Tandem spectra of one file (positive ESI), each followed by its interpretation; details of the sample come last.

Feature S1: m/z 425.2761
407.1875, 7% | 389.1741, 24% | 371.1647, 9% | 341.1517, 47% | 264.1233, 10% | 263.1404, 13% (C14H19N2O3+) | 229.1197, 5% (C10H17N2O4+) | 213.1243, 100% (C10H17N2O3+) | 185.1659, 9% (C10H21N2O+) | 182.0644, 5% | 180.0744, 9% | 179.0704, 8% (C10H11O3+) | 156.0776, 9% (C6H10N3O2+) | 154.0873, 7% (C8H12NO2+) | 120.0814, 7% (C8H10N+) | 116.0713, 27% (C5H10NO2+) | 110.0719, 14% (C5H8N3+) | 104.0535, 8% | 86.0973, 20% (C5H12N+) | 81.0345, 5% (C5H5O+) | 72.0816, 12% (C4H10N+) | 70.0660, 46% (C4H8N+)
What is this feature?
Ion C21H37N4O5+, likely [M+H]+ of C21H36N4O5; structure open. Class: Polypeptides. tR 413 s.

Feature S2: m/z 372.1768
354.1510, 38% | 326.2110, 15% | 324.2010, 48% | 269.1290, 21% | 259.1314, 14% | 241.1198, 25% (C11H17N2O4+) | 213.1239, 56% (C10H17N2O3+) | 197.1284, 92% (C10H17N2O2+) | 196.1340, 20% (C11H18NO2+) | 165.1129, 20% (C7H17O4+) | 164.1077, 25% (C10H14NO+) | 148.0610, 100% (C5H10NO4+) | 130.0505, 39% (C5H8NO3+) | 129.0664, 14% (C5H9N2O2+) | 126.0920, 19% (C7H12NO+) | 116.0713, 22% (C5H10NO2+) | 102.0558, 40% (C4H8NO2+) | 86.0972, 69% (C5H12N+) | 84.0453, 27% (C4H6NO+) | 81.0344, 20% (C5H5O+) | 72.0817, 24% (C4H10N+) | 70.0660, 69% (C4H8N+)
Which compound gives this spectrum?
Ion C16H26N3O7+, likely [M+H]+ of C16H25N3O7; structure open. tR 419 s.

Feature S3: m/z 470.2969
452.1483, 8% | 271.1040, 7% (C10H15N4O5+) | 245.1104, 14% | 244.1291, 16% | 242.1507, 16% (C11H20N3O3+) | 227.1764, 28% (C12H23N2O2+) | 227.1034, 72% (C10H15N2O4+) | 226.1194, 76% (C10H16N3O3+) | 214.1078, 9% (C10H16NO4+) | 213.1232, 15% (C8H15N5O2+•) | 199.1809, 73% (C11H23N2O+) | 156.0771, 8% (C6H10N3O2+) | 116.0712, 27% (C5H10NO2+) | 115.0869, 9% (C5H11N2O+) | 110.0718, 36% (C5H8N3+) | 101.0716, 94% (C4H9N2O+) | 86.0972, 100% (C5H12N+) | 84.0815, 10% (C5H10N+) | 84.0451, 36% (C4H6NO+) | 81.0341, 10% (C5H5O+) | 72.0816, 15% (C4H10N+) | 70.0659, 87% (C4H8N+)
What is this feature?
Ion C22H40N5O6+, likely [M+H]+ of C22H39N5O6; structure open. tR 416 s.

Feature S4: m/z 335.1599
335.1638, 43% (C17H23N2O5+ precursor) | 317.1586, 9% | 299.1517, 4% | 275.1400, 12% (C15H19N2O3+) | 257.1410, 9% | 236.0560, 5% (C11H10NO5+) | 158.1180, 11% (C8H16NO2+) | 142.0868, 100% (C7H12NO2+) | 86.0972, 5% (C5H12N+) | 70.0660, 14% (C4H8N+)
What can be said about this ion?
Ion C17H23N2O5+, likely [M+H]+ of C17H22N2O5; structure open. Class: Carboxylic acids and derivatives. tR 418 s.

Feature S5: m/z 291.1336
291.1359, 100% (C15H19N2O4+ precursor) | 274.1682, 4% | 274.1104, 6% | 273.1255, 10% (C15H17N2O3+) | 273.0910, 4% | 246.1090, 4% | 245.1296, 6% (C14H17N2O2+) | 245.0972, 3% | 204.0669, 4% (C11H10NO3+) | 177.0549, 3% (C10H9O3+) | 165.1391, 3% | 158.1181, 3% | 156.0774, 4% | 153.0916, 3% (C9H13O2+) | 143.0581, 5% | 132.0661, 8% (C5H10NO3+) | 110.0720, 4% | 97.0291, 3% (C5H5O2+) | 86.0972, 12% (C5H12N+) | 81.0343, 6% (C5H5O+) | 72.0816, 3% (C4H10N+) | 70.0659, 10% (C4H8N+)
Best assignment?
The ion is C15H19N2O4+. tR 415 s.

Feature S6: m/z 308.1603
308.1573, 15% | 290.1041, 5% | 237.1241, 5% (C12H17N2O3+) | 222.0767, 4% (C11H12NO4+) | 177.0552, 100% (C10H9O3+) | 166.0868, 20% (C9H12NO2+) | 145.0289, 8% (C9H5O2+) | 143.0821, 10% (C6H11N2O2+) | 120.0814, 13% (C8H10N+) | 115.0871, 22% (C5H11N2O+) | 97.0292, 4% (C5H5O2+) | 70.0660, 8% (C4H8N+)
What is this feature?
Ion C15H22N3O4+, likely [M+H]+ of C15H21N3O4; structure open. tR 415 s.

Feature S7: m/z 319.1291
319.1312, 65% (C16H19N2O5+ precursor) | 302.1402, 13% | 301.1212, 10% | 288.1244, 7% | 275.1404, 4% (C15H19N2O3+) | 273.1809, 5% | 273.1243, 100% (C15H17N2O3+) | 255.1357, 16% | 245.1299, 5% (C14H17N2O2+) | 202.1078, 6% | 194.0819, 61% (C10H12NO3+) | 176.0712, 6% (C10H10NO2+) | 160.0975, 13% (C7H14NO3+) | 148.0761, 16% (C9H10NO+) | 147.0447, 9% (C9H7O2+) | 144.1027, 5% (C7H14NO2+) | 114.0919, 7% (C6H12NO+) | 107.0498, 7% (C7H7O+) | 87.1005, 5% | 86.0972, 23% (C5H12N+) | 72.0817, 4% (C4H10N+) | 70.0660, 52% (C4H8N+)
What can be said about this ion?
Ion C16H19N2O5+, likely [M+H]+ of C16H18N2O5; structure open. tR 420 s.

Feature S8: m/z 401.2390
269.1504, 52% (C13H21N2O4+) | 268.1669, 10% (C13H22N3O3+) | 239.1404, 7% (C12H19N2O3+) | 233.0463, 6% | 221.1294, 7% (C12H17N2O2+) | 215.1398, 13% (C10H19N2O3+) | 197.1292, 7% (C10H17N2O2+) | 187.1082, 17% (C8H15N2O3+) | 169.0980, 10% (C8H13N2O2+) | 159.0772, 6% (C6H11N2O3+) | 156.0776, 5% (C6H10N3O2+) | 154.0865, 5% (C8H12NO2+) | 151.0396, 11% (C8H7O3+) | 116.0712, 44% (C5H10NO2+) | 110.0720, 10% (C5H8N3+) | 86.0972, 31% (C5H12N+) | 84.0814, 5% (C5H10N+) | 84.0454, 5% (C4H6NO+) | 81.0344, 5% (C5H5O+) | 73.0293, 6% (C3H5O2+) | 72.0816, 100% (C4H10N+) | 70.0660, 28% (C4H8N+)
Best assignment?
Ion C18H33N4O6+, likely [M+H]+ of C18H32N4O6; structure open. tR 417 s.

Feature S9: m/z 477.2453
459.1846, 6% | 283.1414, 7% (C12H19N4O4+) | 253.1301, 96% (C11H17N4O3+) | 249.1003, 6% | 235.1199, 88% (C11H15N4O2+) | 229.1557, 16% (C11H21N2O3+) | 221.1035, 4% | 207.1252, 9% (C10H15N4O+) | 201.1234, 5% (C9H17N2O3+) | 197.1291, 11% (C10H17N2O2+) | 166.0610, 4% | 156.0773, 72% (C6H10N3O2+) | 116.0713, 11% (C5H10NO2+) | 110.0719, 38% (C5H8N3+) | 97.0288, 5% (C5H5O2+) | 87.1004, 4% | 86.0972, 35% (C5H12N+) | 84.0814, 6% (C5H10N+) | 84.0452, 6% (C4H6NO+) | 81.0339, 5% (C5H5O+) | 72.0816, 9% (C4H10N+) | 70.0660, 100% (C4H8N+)
What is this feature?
Ion C22H33N6O6+, likely [M+H]+ of C22H32N6O6; structure open. Class: Polypeptides. tR 411 s.

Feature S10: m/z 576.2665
576.2615, 27% | 479.2143, 20% (C22H31N4O8+) | 342.1805, 7% | 332.1503, 20% (C18H22NO5+) | 245.1302, 37% (C14H17N2O2+) | 235.0909, 18% | 227.1026, 6% | 217.1347, 45% (C13H17N2O+) | 213.1237, 12% (C10H17N2O3+) | 195.1131, 11% (C10H15N2O2+) | 185.0932, 10% (C8H13N2O3+) | 156.0770, 6% (C6H10N3O2+) | 126.0557, 14% (C6H8NO2+) | 120.0816, 18% (C8H10N+) | 116.0713, 15% (C5H10NO2+) | 110.0720, 14% (C5H8N3+) | 98.0607, 8% (C5H8NO+) | 86.0973, 27% (C5H12N+) | 84.0812, 6% (C5H10N+) | 84.0450, 7% (C4H6NO+) | 72.0816, 10% (C4H10N+) | 70.0660, 100% (C4H8N+)
Which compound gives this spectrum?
Ion C27H38N5O9+, likely [M+H]+ of C27H37N5O9; structure open. Class: Polypeptides. tR 419 s.

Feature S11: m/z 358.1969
340.1373, 16% | 312.1935, 52% (C15H26N3O4+) | 283.1662, 26% (C14H23N2O4+) | 237.1603, 20% (C13H21N2O2+) | 215.1398, 48% (C10H19N2O3+) | 197.1291, 72% (C10H17N2O2+) | 183.1500, 24% (C10H19N2O+) | 158.0968, 12% (C11H12N+) | 147.1134, 16% (C6H15N2O2+) | 140.0710, 17% (C7H10NO2+) | 134.0453, 36% (C4H8NO4+) | 130.0869, 13% (C6H12NO2+) | 129.0663, 12% (C5H9N2O2+) | 116.0712, 69% (C5H10NO2+) | 115.0871, 12% (C5H11N2O+) | 110.0721, 15% (C5H8N3+) | 102.0557, 14% (C4H8NO2+) | 88.0400, 12% (C3H6NO2+) | 86.0972, 100% (C5H12N+) | 84.0815, 13% (C5H10N+) | 72.0817, 21% (C4H10N+) | 70.0659, 98% (C4H8N+)
What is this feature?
Ion C16H28N3O6+, likely [M+H]+ of C16H27N3O6; structure open. tR 412 s.
Chance of each structure for C16H27N3O6 [M+H]+: Glu-Ile-Pro, CCC(C)C(NC(=O)C(N)CCC(=O)O)C(=O)N1CCCC1C(=O)O 4%; Ile-Glu-Pro, CCC(C)C(N)C(=O)NC(CCC(=O)O)C(=O)N1CCCC1C(=O)O 4%; Glu-Leu-Pro, CC(C)CC(NC(=O)C(N)CCC(=O)O)C(=O)N1CCCC1C(=O)O 4%; Leu-Glu-Pro, CC(C)CC(N)C(=O)NC(CCC(=O)O)C(=O)N1CCCC1C(=O)O 3%; other 85%

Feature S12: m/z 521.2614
503.1960, 5% | 279.1352, 69% (C14H19N2O4+) | 265.1551, 6% (C14H21N2O3+) | 261.1246, 8% (C14H17N2O3+) | 245.1119, 5% | 243.1356, 5% (C11H19N2O4+) | 235.1445, 7% (C13H19N2O2+) | 215.1403, 9% (C10H19N2O3+) | 213.1231, 4% | 182.0815, 5% (C9H12NO3+) | 156.0777, 8% (C6H10N3O2+) | 120.0814, 5% (C8H10N+) | 116.0715, 5% (C5H10NO2+) | 110.0717, 10% (C5H8N3+) | 102.0555, 5% (C4H8NO2+) | 86.0972, 31% (C5H12N+) | 84.0453, 6% (C4H6NO+) | 72.0816, 7% (C4H10N+) | 70.0660, 100% (C4H8N+)
Best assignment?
Ion C25H37N4O8+, likely [M+H]+ of C25H36N4O8; structure open. tR 420 s.

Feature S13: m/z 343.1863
326.1589, 23% | 325.1536, 75% (C16H23NO6+•) | 307.1671, 15% (C16H23N2O4+) | 289.1557, 44% (C16H21N2O3+) | 283.1319, 16% | 282.1376, 50% | 279.1346, 17% (C14H19N2O4+) | 271.1451, 26% (C16H19N2O2+) | 265.1195, 15% (C13H17N2O4+) | 259.1449, 100% (C15H19N2O2+) | 243.1500, 22% (C15H19N2O+) | 228.0855, 34% | 211.1449, 32% (C11H19N2O2+) | 210.0750, 19% | 181.1341, 27% (C10H17N2O+) | 181.0502, 19% (C9H9O4+) | 150.0918, 96% (C9H12NO+) | 134.0970, 14% (C9H12N+) | 128.0711, 23% (C6H10NO2+) | 116.0712, 16% (C5H10NO2+) | 86.0972, 17% (C5H12N+) | 70.0660, 38% (C4H8N+)
What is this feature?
Ion C16H27N2O6+, likely [M+H]+ of C16H26N2O6; structure open. tR 418 s.

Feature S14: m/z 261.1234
261.1238, 100% (C14H17N2O3+ precursor) | 233.1294, 11% (C13H17N2O2+) | 201.0665, 18% | 197.1290, 19% | 173.0719, 6% | 155.0819, 16% (C7H11N2O2+) | 147.0447, 5% (C9H7O2+) | 144.1024, 14% | 136.0762, 79% (C8H10NO+) | 128.1075, 11% | 107.0498, 15% (C7H7O+) | 98.0607, 10% (C5H8NO+) | 97.0484, 5% | 96.0451, 11% | 86.0972, 10% | 70.0659, 84% (C4H8N+)
Which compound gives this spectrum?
[M+H]+ of C14H16N2O3. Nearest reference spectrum cyclo(tyrosyl-prolyl), O=C1C(Cc2ccc(O)cc2)N=C(O)C2CCCN12; the fit is partial, so an isomer is as likely. Class: Organic acids and derivatives > Carboxylic acids and derivatives. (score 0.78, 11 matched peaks). tR 414 s.

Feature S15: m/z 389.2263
371.2235, 7% | 371.1635, 4% | 353.2085, 8% (C18H29N2O5+) | 341.1518, 4% | 323.1975, 46% (C17H27N2O4+) | 277.1923, 5% (C16H25N2O2+) | 245.1859, 4% | 230.1392, 22% (C11H20NO4+) | 219.1346, 4% (C9H19N2O4+) | 212.1286, 9% (C11H18NO3+) | 210.1129, 8% (C11H16NO3+) | 196.1337, 9% (C11H18NO2+) | 171.1134, 13% (C8H15N2O2+) | 164.1074, 16% (C10H14NO+) | 143.1183, 6% (C7H15N2O+) | 132.1024, 4% (C6H14NO2+) | 110.0719, 6% | 86.0972, 100% (C5H12N+) | 72.0816, 6% (C4H10N+) | 70.0659, 13% (C4H8N+)
What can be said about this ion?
The ion is C18H33N2O7+. Class: Carboxylic acids and derivatives. tR 414 s.

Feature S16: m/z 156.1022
156.1024, 100% (C8H14NO2+ precursor) | 138.0918, 27% (C8H12NO+) | 110.0971, 10% (C7H12N+) | 86.0972, 1% (C5H12N+) | 86.0608, 15% (C4H8NO+) | 69.0344, 2% (C4H5O+)
Identity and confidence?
The ion is C8H14NO2+. tR 420 s.

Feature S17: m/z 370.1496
352.1394, 42% (C17H22NO7+) | 334.1292, 100% (C17H20NO6+) | 306.1345, 86% (C16H20NO5+) | 288.1240, 12% (C16H18NO4+) | 274.1082, 70% (C15H16NO4+) | 256.0971, 25% (C15H14NO3+) | 246.1130, 13% (C14H16NO3+) | 228.1027, 43% (C14H14NO2+) | 210.0928, 21% (C14H12NO+) | 185.0685, 14% (C8H11NO4+•) | 178.0867, 15% (C10H12NO2+) | 176.0714, 22% (C10H10NO2+) | 166.0867, 20% (C9H12NO2+) | 132.0812, 15% (C9H10N+) | 125.0477, 66% (C6H7NO2+•) | 120.0812, 27% (C8H10N+) | 116.0714, 13% (C5H10NO2+) | 110.0719, 16% | 97.0290, 12% (C5H5O2+) | 86.0972, 30% (C5H12N+) | 72.0815, 13% (C4H10N+) | 70.0659, 22% (C4H8N+)
Best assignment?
Ion C17H24NO8+, likely [M+H]+ of C17H23NO8; structure open. Class: Carboxylic acids and derivatives. tR 416 s.

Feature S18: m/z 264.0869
264.0879, 54% (C13H14NO5+ precursor) | 246.1138, 16% | 246.0774, 13% (C13H12NO4+) | 236.0922, 11% (C12H14NO4+) | 220.0978, 20% (C12H14NO3+) | 218.1032, 13% | 218.0823, 100% (C12H12NO3+) | 174.0771, 7% | 172.0974, 14% | 158.0819, 9% | 137.1080, 4% | 136.0766, 4% (C8H10NO+) | 128.0712, 5% (C6H10NO2+) | 121.0849, 29% | 120.0814, 24% (C8H10N+) | 117.0748, 21% | 116.0713, 45% (C5H10NO2+) | 86.0972, 15% | 81.0342, 6% (C5H5O+) | 72.0816, 5% | 71.0693, 10% | 70.0660, 36% (C4H8N+)
Best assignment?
The ion is C13H14NO5+. tR 420 s.

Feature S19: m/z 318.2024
301.1222, 6% | 300.1253, 18% | 300.0890, 16% | 276.0884, 8% | 273.1241, 69% | 258.1136, 7% | 255.1348, 38% (C12H19N2O4+) | 205.1189, 40% (C8H17N2O4+) | 201.1239, 13% (C9H17N2O3+) | 194.0817, 45% | 173.1290, 32% (C8H17N2O2+) | 160.0975, 9% (C7H14NO3+) | 159.1133, 15% (C7H15N2O2+) | 156.1026, 8% (C8H14NO2+) | 148.0761, 11% (C9H10NO+) | 147.0446, 7% (C9H7O2+) | 118.0867, 8% (C5H12NO2+) | 112.0763, 14% (C6H10NO+) | 107.0497, 6% (C7H7O+) | 86.0972, 100% (C5H12N+) | 72.0816, 11% (C4H10N+) | 70.0659, 45% (C4H8N+)
What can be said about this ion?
Ion C14H28N3O5+, likely [M+H]+ of C14H27N3O5; structure open. tR 418 s.

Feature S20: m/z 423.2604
405.1660, 4% | 377.1136, 6% | 297.0769, 6% | 280.1386, 7% | 263.1761, 8% (C15H23N2O2+) | 213.1241, 100% (C10H17N2O3+) | 211.1453, 7% (C11H19N2O2+) | 186.0794, 4% | 183.1499, 14% (C10H19N2O+) | 168.1392, 7% (C10H18NO+) | 116.0712, 12% (C5H10NO2+) | 110.0719, 5% (C5H8N3+) | 96.0451, 11% (C5H6NO+) | 86.0973, 9% (C5H12N+) | 72.0817, 8% (C4H10N+) | 70.0660, 39% (C4H8N+)
What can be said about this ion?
Ion C21H35N4O5+, likely [M+H]+ of C21H34N4O5; structure open. Class: Polypeptides. tR 418 s.

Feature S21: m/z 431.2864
369.1442, 5% | 282.1828, 7% (C14H24N3O3+) | 272.1974, 8% (C13H26N3O3+) | 235.1208, 6% (C11H15N4O2+) | 215.1402, 4% (C10H19N2O3+) | 197.1655, 5% (C11H21N2O+) | 197.1290, 4% (C10H17N2O2+) | 193.0862, 5% (C11H13O3+) | 187.1084, 100% (C8H15N2O3+) | 167.1194, 5% (C9H15N2O+) | 159.1134, 14% (C7H15N2O2+) | 144.1024, 15% (C7H14NO2+) | 142.0869, 36% (C7H12NO2+) | 141.1027, 7% (C7H13N2O+) | 130.0867, 5% (C6H12NO2+) | 116.0711, 10% (C5H10NO2+) | 110.0720, 17% (C5H8N3+) | 86.0972, 42% (C5H12N+) | 84.0816, 42% (C5H10N+) | 81.0344, 5% (C5H5O+) | 72.0816, 20% (C4H10N+) | 70.0660, 28% (C4H8N+)
What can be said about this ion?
Ion C20H39N4O6+, likely [M+H]+ of C20H38N4O6; structure open. tR 418 s.

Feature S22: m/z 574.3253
263.1398, 18% (C14H19N2O3+) | 235.1452, 16% (C13H19N2O2+) | 213.1242, 100% (C10H17N2O3+) | 197.1292, 5% (C10H17N2O2+) | 136.0764, 5% (C8H10NO+) | 116.0714, 13% (C5H10NO2+) | 110.0720, 6% (C5H8N3+) | 86.0973, 7% (C5H12N+) | 72.0817, 11% (C4H10N+) | 70.0660, 34% (C4H8N+)
What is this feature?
The ion is C29H44N5O7+. Class: Polypeptides. tR 420 s.

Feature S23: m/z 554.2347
536.2048, 16% | 518.2130, 30% | 500.2020, 22% (C22H32N2O11+•) | 470.1919, 100% (C21H30N2O10+•) | 392.1810, 11% (C16H28N2O9+•) | 343.1664, 31% (C19H23N2O4+) | 325.1557, 20% (C19H21N2O3+) | 295.1454, 53% (C18H19N2O2+) | 264.1237, 60% (C14H18NO4+) | 246.1125, 11% | 245.1129, 56% | 229.1112, 10% | 228.1032, 19% (C14H14NO2+) | 213.1244, 10% (C10H17N2O3+) | 198.0926, 23% (C13H12NO+) | 156.0773, 12% (C6H10N3O2+) | 116.0714, 13% (C5H10NO2+) | 110.0721, 18% (C5H8N3+) | 86.0973, 20% (C5H12N+) | 84.0452, 9% (C4H6NO+) | 72.0816, 14% (C4H10N+) | 70.0660, 68% (C4H8N+)
Annotation?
Ion C25H36N3O11+, likely [M+H]+ of C25H35N3O11; structure open. Class: Carboxylic acids and derivatives. tR 419 s.

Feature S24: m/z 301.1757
284.0933, 25% | 274.0720, 42% | 255.1714, 15% (C13H23N2O3+) | 204.1030, 13% (C12H14NO2+) | 199.1812, 23% (C11H23N2O+) | 184.0965, 18% | 169.0968, 14% | 158.1370, 13% | 158.1182, 100% (C8H16NO2+) | 157.1337, 13% (C8H17N2O+) | 144.1022, 32% (C7H14NO2+) | 142.0869, 47% (C7H12NO2+) | 137.1078, 25% (C8H13N2+) | 117.0747, 16% | 116.0711, 46% (C5H10NO2+) | 97.0292, 20% (C5H5O2+) | 86.0972, 86% (C5H12N+) | 84.0814, 14% (C5H10N+) | 81.0341, 16% (C5H5O+) | 72.0816, 22% (C4H10N+) | 71.0693, 15% | 70.0660, 85% (C4H8N+)
What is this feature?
Ion C14H25N2O5+, likely [M+H]+ of C14H24N2O5; structure open. Class: Carboxylic acids and derivatives. tR 412 s.

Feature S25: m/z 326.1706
326.1663, 9% | 238.0713, 4% (C11H12NO5+) | 229.1553, 85% (C11H21N2O3+) | 215.1399, 6% (C10H19N2O3+) | 211.1447, 6% (C11H19N2O2+) | 209.0926, 28% (C10H13N2O3+) | 195.1132, 5% (C10H15N2O2+) | 183.1497, 27% (C10H19N2O+) | 181.0976, 49% (C9H13N2O2+) | 165.1027, 5% (C9H13N2O+) | 137.0601, 12% (C8H9O2+) | 126.0554, 7% (C6H8NO2+) | 118.0867, 22% (C5H12NO2+) | 116.0711, 6% (C5H10NO2+) | 98.0606, 4% (C5H8NO+) | 86.0972, 6% (C5H12N+) | 84.0450, 5% (C4H6NO+) | 72.0815, 29% (C4H10N+) | 70.0659, 100% (C4H8N+)
What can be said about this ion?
Ion C15H24N3O5+, likely [M+H]+ of C15H23N3O5; structure open. tR 415 s.
Chance of each structure for C15H23N3O5 [M+H]+: CC(C)C(NC(=O)C1CCCN1C(=O)C1CCC(=O)N1)C(=O)O (in silico) 10%; other 90%

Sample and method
Source given for the study: cereal vinegar sediment (food)
MS platform: Q Exactive HF-X
Study design: Untargeted LC-MS/MS profiling of the metabolite composition of cereal vinegar sediment, a precipitate from traditional grain vinegar. Runs are replicate extracts of the same sediment in positive mode; the hepatoprotective mouse study is not part of these runs.
Extract: 80% methanol
Method: positive mode, HSS T3, Q Exactive HF-X
Material: cereal vinegar sediment
Dataset: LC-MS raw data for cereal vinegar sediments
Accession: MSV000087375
